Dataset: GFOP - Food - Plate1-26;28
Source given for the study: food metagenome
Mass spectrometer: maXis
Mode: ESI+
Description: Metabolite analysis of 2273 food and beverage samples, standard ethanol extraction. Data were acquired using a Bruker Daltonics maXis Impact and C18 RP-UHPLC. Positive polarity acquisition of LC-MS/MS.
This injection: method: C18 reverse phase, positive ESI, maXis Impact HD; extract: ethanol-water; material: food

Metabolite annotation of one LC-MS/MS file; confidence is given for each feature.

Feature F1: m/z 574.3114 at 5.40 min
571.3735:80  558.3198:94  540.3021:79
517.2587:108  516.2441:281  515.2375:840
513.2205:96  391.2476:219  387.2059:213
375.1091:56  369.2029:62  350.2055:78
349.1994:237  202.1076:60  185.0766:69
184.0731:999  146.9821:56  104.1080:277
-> The ion is C26H50NNaO9P+. Another ion of the same compound would help confirm this. (p = 0.94).
Peak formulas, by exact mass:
- 104.1080 = C5H14NO+
- 146.9821 = C2H5NaO4P+
- 184.0731 = C9H12O4+•
- 202.1076 = C9H16NO4+
- 349.1994 = C18H30NaO5+
- 391.2476 = C21H36NaO5+

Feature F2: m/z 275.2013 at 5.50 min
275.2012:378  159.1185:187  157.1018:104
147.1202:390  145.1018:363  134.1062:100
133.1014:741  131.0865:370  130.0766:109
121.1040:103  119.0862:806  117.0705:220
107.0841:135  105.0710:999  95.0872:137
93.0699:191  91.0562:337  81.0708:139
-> The ion is C18H27O2+. Likely class: Fatty Acyls. (p = 1.00).
Peak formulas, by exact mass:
- 81.0708 = C6H9+
- 93.0699 = C7H9+
- 105.0710 = C8H9+
- 117.0705 = C9H9+
- 119.0862 = C9H11+
- 131.0865 = C10H11+
- 133.1014 = C10H13+
- 145.1018 = C11H13+
- 157.1018 = C12H13+
- 159.1185 = C12H15+
- 275.2012 = C18H27O2+ (precursor)

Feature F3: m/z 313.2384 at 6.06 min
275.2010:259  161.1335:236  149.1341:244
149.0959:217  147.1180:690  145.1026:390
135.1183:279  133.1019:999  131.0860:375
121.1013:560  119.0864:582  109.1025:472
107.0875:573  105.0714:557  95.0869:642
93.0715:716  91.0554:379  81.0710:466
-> The ion is C18H33O4+. (p = 1.00).
Peak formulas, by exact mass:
- 81.0710 = C6H9+
- 91.0554 = C7H7+
- 95.0869 = C7H11+
- 105.0714 = C8H9+
- 109.1025 = C8H13+
- 119.0864 = C9H11+
- 121.1013 = C9H13+
- 131.0860 = C10H11+
- 133.1019 = C10H13+
- 135.1183 = C10H15+
- 145.1026 = C11H13+
- 147.1180 = C11H15+
- 149.1341 = C11H17+
- 161.1335 = C12H17+

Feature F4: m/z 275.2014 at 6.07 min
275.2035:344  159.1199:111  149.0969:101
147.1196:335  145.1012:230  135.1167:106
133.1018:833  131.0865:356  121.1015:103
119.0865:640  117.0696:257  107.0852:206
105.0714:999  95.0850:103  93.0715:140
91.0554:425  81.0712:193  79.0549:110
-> The ion is C18H27O2+. Another ion of the same compound would help confirm this. (p = 0.98).
Peak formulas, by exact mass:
- 79.0549 = C6H7+
- 81.0712 = C6H9+
- 91.0554 = C7H7+
- 105.0714 = C8H9+
- 107.0852 = C8H11+
- 117.0696 = C9H9+
- 119.0865 = C9H11+
- 121.1015 = C9H13+
- 131.0865 = C10H11+
- 133.1018 = C10H13+
- 135.1167 = C10H15+
- 145.1012 = C11H13+
- 149.0969 = C10H13O+
- 275.2035 = C18H27O2+ (precursor)

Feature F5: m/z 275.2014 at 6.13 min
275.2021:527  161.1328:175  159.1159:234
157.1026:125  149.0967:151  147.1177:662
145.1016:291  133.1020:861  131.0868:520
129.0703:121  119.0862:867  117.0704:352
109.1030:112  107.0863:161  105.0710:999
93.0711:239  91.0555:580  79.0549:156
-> The ion is C18H27O2+. (p = 1.00).
Peak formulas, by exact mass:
- 79.0549 = C6H7+
- 91.0555 = C7H7+
- 93.0711 = C7H9+
- 105.0710 = C8H9+
- 107.0863 = C8H11+
- 117.0704 = C9H9+
- 119.0862 = C9H11+
- 129.0703 = C10H9+
- 131.0868 = C10H11+
- 133.1020 = C10H13+
- 145.1016 = C11H13+
- 147.1177 = C11H15+
- 149.0967 = C10H13O+
- 157.1026 = C12H13+
- 161.1328 = C12H17+
- 275.2021 = C18H27O2+ (precursor)

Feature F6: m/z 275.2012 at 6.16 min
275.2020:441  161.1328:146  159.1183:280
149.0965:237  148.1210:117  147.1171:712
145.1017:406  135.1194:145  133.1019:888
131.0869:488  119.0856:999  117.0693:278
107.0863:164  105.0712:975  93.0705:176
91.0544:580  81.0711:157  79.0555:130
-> The ion is C18H27O2+. (p = 1.00).
Peak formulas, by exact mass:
- 79.0555 = C6H7+
- 81.0711 = C6H9+
- 91.0544 = C7H7+
- 93.0705 = C7H9+
- 105.0712 = C8H9+
- 107.0863 = C8H11+
- 119.0856 = C9H11+
- 131.0869 = C10H11+
- 133.1019 = C10H13+
- 145.1017 = C11H13+
- 147.1171 = C11H15+
- 149.0965 = C10H13O+
- 159.1183 = C12H15+
- 161.1328 = C12H17+
- 275.2020 = C18H27O2+ (precursor)

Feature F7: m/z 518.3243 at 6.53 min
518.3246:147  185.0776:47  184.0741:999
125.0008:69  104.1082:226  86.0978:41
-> Fragments are those of a lysophosphatidylcholine. Mass fits LPC 18:3, C26H48NO7P, as [M+H]+.
Peak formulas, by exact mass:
- 86.0978 = C5H12N+
- 104.1082 = C5H14NO+
- 125.0008 = C2H6O4P+
- 184.0741 = C5H15NO4P+
- 518.3246 = C26H49NO7P+ (precursor)

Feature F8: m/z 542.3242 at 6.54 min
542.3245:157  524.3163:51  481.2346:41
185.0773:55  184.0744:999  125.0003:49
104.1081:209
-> Fragments are those of a lysophosphatidylcholine. Mass fits LPC 20:5, C28H48NO7P, as [M+H]+. Double-bond position and branching are not determined.
Peak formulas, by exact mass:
- 104.1081 = C5H14NO+
- 125.0003 = C2H6O4P+
- 184.0744 = C5H15NO4P+
- 524.3163 = C28H47NO6P+
- 542.3245 = C28H49NO7P+ (precursor)

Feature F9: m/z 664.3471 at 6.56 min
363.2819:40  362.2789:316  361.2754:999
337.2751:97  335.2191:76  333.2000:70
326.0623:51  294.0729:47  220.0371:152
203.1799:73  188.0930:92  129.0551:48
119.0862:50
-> The ion is C31H55NO12P+. (p = 0.90).
Peak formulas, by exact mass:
- 119.0862 = C9H11+
- 129.0551 = C6H9O3+
- 188.0930 = C8H14NO4+
- 203.1799 = C15H23+
- 220.0371 = C11H8O5+•
- 337.2751 = C21H37O3+
- 361.2754 = C23H37O3+

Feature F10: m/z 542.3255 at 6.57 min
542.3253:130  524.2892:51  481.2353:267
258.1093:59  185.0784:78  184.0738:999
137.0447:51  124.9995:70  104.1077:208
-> LPC 20:5, C28H48NO7P, [M+H]+; lysophosphatidylcholine by its class-specific fragments.
Peak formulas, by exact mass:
- 104.1077 = C5H14NO+
- 184.0738 = C5H15NO4P+
- 542.3253 = C28H49NO7P+ (precursor)

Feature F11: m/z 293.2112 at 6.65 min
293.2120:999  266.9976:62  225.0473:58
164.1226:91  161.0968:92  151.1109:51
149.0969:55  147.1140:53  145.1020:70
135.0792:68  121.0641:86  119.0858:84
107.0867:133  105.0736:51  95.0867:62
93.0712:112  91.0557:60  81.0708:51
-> The ion is C18H29O3+. (p = 0.99).
Peak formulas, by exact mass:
- 81.0708 = C6H9+
- 91.0557 = C7H7+
- 93.0712 = C7H9+
- 95.0867 = C7H11+
- 107.0867 = C8H11+
- 119.0858 = C9H11+
- 145.1020 = C11H13+
- 149.0969 = C10H13O+
- 161.0968 = C11H13O+
- 293.2120 = C18H29O3+ (precursor)
Ranked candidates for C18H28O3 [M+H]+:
- CC12CCC3C(CCC4COC(=O)CC43C)C1CCC2O (13%)
- CC12CCC(O)CC1CCC1C2C(=O)C2(C)C(O)CCC12 (3%)
- 8-[3-oxo-2-[(E)-pent-2-enyl]cyclopenten-1-yl]octanoic acid, CCC=CCC1=C(CCCCCCCC(=O)O)CCC1=O (3%)
- not listed (81%)

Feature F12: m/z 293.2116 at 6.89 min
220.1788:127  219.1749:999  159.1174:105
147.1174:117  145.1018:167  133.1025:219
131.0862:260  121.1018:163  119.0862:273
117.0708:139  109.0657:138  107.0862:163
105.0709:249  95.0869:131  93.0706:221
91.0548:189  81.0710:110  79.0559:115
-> The ion is C18H29O3+. (p = 1.00).
Peak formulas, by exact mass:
- 81.0710 = C6H9+
- 91.0548 = C7H7+
- 93.0706 = C7H9+
- 95.0869 = C7H11+
- 105.0709 = C8H9+
- 107.0862 = C8H11+
- 109.0657 = C7H9O+
- 117.0708 = C9H9+
- 119.0862 = C9H11+
- 121.1018 = C9H13+
- 131.0862 = C10H11+
- 133.1025 = C10H13+
- 145.1018 = C11H13+
- 147.1174 = C11H15+
- 159.1174 = C12H15+
- 219.1749 = C15H23O+

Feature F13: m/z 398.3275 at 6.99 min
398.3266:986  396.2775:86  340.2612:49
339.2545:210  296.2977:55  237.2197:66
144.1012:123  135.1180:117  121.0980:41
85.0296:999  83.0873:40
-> Likely formula C23H44NO4 ([M]+, ion C23H44NO4+). (p = 0.98).
Peak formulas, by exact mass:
- 85.0296 = C4H5O2+
- 135.1180 = C10H15+
- 296.2977 = C19H38NO+
- 339.2545 = C20H35O4+
- 398.3266 = C23H44NO4+ (precursor)

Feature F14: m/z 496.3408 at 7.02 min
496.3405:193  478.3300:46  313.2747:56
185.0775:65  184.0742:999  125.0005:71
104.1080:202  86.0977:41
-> lysophosphatidylcholine; LPC 16:0; C24H50NO7P; [M+H]+. The spectrum gives chain length, not branching or attachment site.
Peak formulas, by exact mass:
- 86.0977 = C5H12N+
- 104.1080 = C5H14NO+
- 125.0005 = C2H6O4P+
- 184.0742 = C5H15NO4P+
- 313.2747 = C19H37O3+
- 478.3300 = C24H49NO6P+
- 496.3405 = C24H51NO7P+ (precursor)

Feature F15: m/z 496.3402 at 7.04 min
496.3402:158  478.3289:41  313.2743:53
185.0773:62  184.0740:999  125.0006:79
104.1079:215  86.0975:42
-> Lipid: LPC 16:0 (C24H50NO7P, [M+H]+). Branching and the place of the chain on the backbone are not determined.
Peak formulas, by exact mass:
- 86.0975 = C5H12N+
- 104.1079 = C5H14NO+
- 125.0006 = C2H6O4P+
- 184.0740 = C5H15NO4P+
- 313.2743 = C19H37O3+
- 496.3402 = C24H51NO7P+ (precursor)

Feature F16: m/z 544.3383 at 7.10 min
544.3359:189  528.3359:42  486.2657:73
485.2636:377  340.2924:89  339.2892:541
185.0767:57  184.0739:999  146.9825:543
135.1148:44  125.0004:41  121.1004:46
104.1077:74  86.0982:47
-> The ion is C26H52NNaO7P+. (p = 0.95).
Peak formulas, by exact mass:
- 104.1077 = C5H14NO+
- 146.9825 = C2H5NaO4P+
- 339.2892 = C19H40NaO3+
- 544.3359 = C26H52NNaO7P+ (precursor)

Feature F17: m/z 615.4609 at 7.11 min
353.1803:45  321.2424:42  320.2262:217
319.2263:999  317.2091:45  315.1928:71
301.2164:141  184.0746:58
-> The ion is C36H64NaO6+. (p = 0.96).
Peak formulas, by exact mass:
- 301.2164 = C18H30NaO2+
- 317.2091 = C18H30NaO3+
- 319.2263 = C18H32NaO3+
- 321.2424 = C18H34NaO3+

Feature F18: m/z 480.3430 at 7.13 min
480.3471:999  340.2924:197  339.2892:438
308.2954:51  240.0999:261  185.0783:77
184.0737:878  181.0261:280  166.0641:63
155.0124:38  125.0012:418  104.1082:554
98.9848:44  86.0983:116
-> Likely formula C24H50NO6P ([M+H]+, ion C24H51NO6P+). (p = 0.96).
Peak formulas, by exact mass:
- 98.9848 = H4O4P+
- 104.1082 = C5H14NO+
- 125.0012 = C2H6O4P+
- 166.0641 = C5H13NO3P+
- 181.0261 = C5H10O5P+
- 184.0737 = C5H15NO4P+
- 240.0999 = C8H19NO5P+
- 308.2954 = C20H38NO+
- 480.3471 = C24H51NO6P+ (precursor)

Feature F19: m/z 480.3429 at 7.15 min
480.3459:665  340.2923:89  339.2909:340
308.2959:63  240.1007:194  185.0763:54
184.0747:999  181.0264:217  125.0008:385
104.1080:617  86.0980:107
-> Likely formula C24H50NO6P ([M+H]+, ion C24H51NO6P+). (p = 0.97).
Peak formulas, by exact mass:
- 104.1080 = C5H14NO+
- 125.0008 = C2H6O4P+
- 181.0264 = C5H10O5P+
- 184.0747 = C5H15NO4P+
- 240.1007 = C8H19NO5P+
- 308.2959 = C20H38NO+
- 339.2909 = C21H39O3+
- 480.3459 = C24H51NO6P+ (precursor)

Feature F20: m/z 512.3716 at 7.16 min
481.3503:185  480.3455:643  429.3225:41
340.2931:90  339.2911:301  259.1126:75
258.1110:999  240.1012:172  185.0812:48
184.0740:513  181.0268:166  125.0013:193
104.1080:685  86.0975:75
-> Likely formula C25H54NO7P ([M+H]+, ion C25H55NO7P+). (p = 0.97).
Peak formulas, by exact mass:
- 86.0975 = C5H12N+
- 104.1080 = C5H14NO+
- 125.0013 = C2H6O4P+
- 181.0268 = C5H10O5P+
- 184.0740 = C5H15NO4P+
- 185.0812 = C9H13O4+
- 240.1012 = C8H19NO5P+
- 258.1110 = C8H21NO6P+
- 480.3455 = C24H51NO6P+
Ranked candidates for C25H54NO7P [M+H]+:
- 1-O-(2-methoxyhexadecyl)-glycerol-3-phosphocholine, CCCCCCCCCCCCCCC(COCC(O)COP(=O)([O-])OCC[N+](C)(C)C)OC (23%)
- CCCCCCCCCCCCCCCC(OC)OCC(O)COP(=O)([O-])OCC[N+](C)(C)C (in silico) (13%)
- not listed (64%)
